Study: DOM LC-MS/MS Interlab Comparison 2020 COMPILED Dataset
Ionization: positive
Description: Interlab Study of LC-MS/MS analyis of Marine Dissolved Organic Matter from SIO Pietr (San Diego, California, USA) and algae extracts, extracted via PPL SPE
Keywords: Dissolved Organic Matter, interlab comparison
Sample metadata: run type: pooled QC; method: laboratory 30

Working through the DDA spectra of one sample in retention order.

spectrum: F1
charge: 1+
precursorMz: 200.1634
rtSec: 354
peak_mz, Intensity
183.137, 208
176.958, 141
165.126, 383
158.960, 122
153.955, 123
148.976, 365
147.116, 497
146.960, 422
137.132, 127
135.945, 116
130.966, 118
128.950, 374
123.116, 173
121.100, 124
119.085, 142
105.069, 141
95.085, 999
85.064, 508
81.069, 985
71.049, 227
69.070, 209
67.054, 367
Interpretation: Main product ions: 95.085 C7H11+, 81.069 C6H9+. Ion formula C11H22NO2+; adduct and structure open. Estimated probability 0.96.

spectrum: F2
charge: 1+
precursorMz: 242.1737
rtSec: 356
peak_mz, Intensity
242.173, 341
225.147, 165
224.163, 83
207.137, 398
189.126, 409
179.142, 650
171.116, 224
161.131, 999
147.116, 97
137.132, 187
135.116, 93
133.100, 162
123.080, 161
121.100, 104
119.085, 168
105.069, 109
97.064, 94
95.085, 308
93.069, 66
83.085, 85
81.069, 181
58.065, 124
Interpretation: Ion formula C13H24NO3+; adduct and structure open. Estimated probability 0.99.

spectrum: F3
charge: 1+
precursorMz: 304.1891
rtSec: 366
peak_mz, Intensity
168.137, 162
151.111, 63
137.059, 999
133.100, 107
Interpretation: Peaks explained: 168.137 C10H18NO+, 151.111 C10H15O+, 137.059 C8H9O2+, 133.100 C10H13+. Ion formula C18H26NO3+; adduct and structure open. Class: Phenols. Estimated probability 1.00.

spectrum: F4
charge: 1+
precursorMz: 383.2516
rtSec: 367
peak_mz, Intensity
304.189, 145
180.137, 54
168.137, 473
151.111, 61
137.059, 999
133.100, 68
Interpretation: Level 4: C20H34N2O5 | [M+H]+.

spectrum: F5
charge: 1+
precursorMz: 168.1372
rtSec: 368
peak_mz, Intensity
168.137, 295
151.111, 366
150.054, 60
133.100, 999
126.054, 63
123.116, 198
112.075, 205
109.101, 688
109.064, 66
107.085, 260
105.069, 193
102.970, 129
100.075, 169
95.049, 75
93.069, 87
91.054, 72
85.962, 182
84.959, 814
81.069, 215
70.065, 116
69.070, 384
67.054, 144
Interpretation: Peaks explained: 151.111 C10H15O+, 133.100 C10H13+, 109.101 C8H13+, 69.070 C5H9+. Ion formula C10H18NO+; adduct and structure open. Estimated probability 1.00. Possibly an in-source product of F3.

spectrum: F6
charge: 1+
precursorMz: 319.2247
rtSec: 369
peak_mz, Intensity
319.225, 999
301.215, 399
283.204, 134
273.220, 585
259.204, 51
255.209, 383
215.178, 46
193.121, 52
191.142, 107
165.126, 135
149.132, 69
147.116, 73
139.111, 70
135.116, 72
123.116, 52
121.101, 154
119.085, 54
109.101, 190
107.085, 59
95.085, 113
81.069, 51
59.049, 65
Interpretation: Ion formula C20H31O3+; adduct and structure open. Estimated probability 1.00.

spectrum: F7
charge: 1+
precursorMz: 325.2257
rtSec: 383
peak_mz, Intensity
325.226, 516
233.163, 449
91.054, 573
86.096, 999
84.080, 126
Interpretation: Marker ions: 91.054 benzyl/tropylium. Level 2: Denatonium | C21H29N2O | [M]+ | CC[N+](CC)(CC(=O)Nc1c(C)cccc1C)Cc1ccccc1

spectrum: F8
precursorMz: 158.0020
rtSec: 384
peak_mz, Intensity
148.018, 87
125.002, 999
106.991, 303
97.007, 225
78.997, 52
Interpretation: No confident match or formula.

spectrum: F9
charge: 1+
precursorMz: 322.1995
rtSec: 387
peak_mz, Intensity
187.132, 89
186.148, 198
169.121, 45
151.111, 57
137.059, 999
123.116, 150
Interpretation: Likely formula C18H27NO4 ([M+H]+, ion C18H28NO4+). Estimated probability 0.97.
Ranked candidates for C18H27NO4 [M+H]+: COc1cc(CNC(=O)CCCCC=CC(C)CO)ccc1O, p=0.08; COc1cc(CNC(=O)CCCCCCCC(C)=O)ccc1O (in silico), p=0.07; COc1cc(CNC(=O)CCCCC2OC2C(C)C)ccc1O, p=0.05; other, p=0.80

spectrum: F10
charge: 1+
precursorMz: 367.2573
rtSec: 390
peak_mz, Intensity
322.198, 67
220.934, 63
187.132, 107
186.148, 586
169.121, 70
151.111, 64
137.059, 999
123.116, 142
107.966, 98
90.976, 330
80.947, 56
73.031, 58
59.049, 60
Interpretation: Ion formula C20H35N2O4+; adduct and structure open. Estimated probability 0.94.

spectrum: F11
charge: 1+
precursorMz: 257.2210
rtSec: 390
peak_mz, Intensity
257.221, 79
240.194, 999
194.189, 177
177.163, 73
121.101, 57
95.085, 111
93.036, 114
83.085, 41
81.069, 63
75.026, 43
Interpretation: Assigned ions: 240.194 C14H26NO2+, 194.189 C13H24N+, 95.085 C7H11+. Likely formula C14H28N2O2 ([M+H]+, ion C14H29N2O2+). Class: Fatty Acyls. Estimated probability 0.78.
Ranked candidates: tetradecanediamide, NC(=O)CCCCCCCCCCCCC(N)=O as [M+H]+, p=0.44; 13-cyanotridecanoic acid, N#CCCCCCCCCCCCCC(=O)O as [M+NH4]+, p=0.07; other, p=0.49

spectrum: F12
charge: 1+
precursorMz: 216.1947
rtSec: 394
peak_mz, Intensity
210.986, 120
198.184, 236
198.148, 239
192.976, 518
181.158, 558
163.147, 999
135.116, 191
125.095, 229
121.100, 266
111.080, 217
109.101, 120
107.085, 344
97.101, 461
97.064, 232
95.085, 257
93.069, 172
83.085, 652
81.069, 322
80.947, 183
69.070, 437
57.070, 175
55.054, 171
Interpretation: Ion formula C12H26NO2+; adduct and structure open. Estimated probability 1.00.
